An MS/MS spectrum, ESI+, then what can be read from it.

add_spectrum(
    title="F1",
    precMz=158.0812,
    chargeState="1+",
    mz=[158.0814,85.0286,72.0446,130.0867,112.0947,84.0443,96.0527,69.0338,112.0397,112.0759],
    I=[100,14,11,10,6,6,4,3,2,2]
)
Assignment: Ion formula C7H12NO3+; adduct and structure open. Estimated probability 0.99. Retention time: 90 s.
Peaks: 158.0814 = precursor | 130.0867 = C6H12NO2+ (loss of CO) | 112.0759 = C6H10NO+ (loss of CH2O2) | 112.0397 = C5H6NO2+ (loss of C2H6O) | 85.0286 = C4H5O2+ (loss of C3H7NO) | 84.0443 = C4H6NO+ (loss of C3H6O2) | 72.0446 = C3H6NO+ (loss of C4H6O2) | 69.0338 = C4H5O+ (loss of C3H7NO2)

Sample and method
Species: Camellia sinensis
Instrument: Thermo Q-Exactive Focus
Preparation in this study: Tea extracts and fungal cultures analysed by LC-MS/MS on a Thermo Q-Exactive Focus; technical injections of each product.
Factory: Hunan Baishaxi Tea Factory Co. Ltd
Time: 2 years storage
Treatment: Huazhuan brick tea
Material: dark tea leaves
Data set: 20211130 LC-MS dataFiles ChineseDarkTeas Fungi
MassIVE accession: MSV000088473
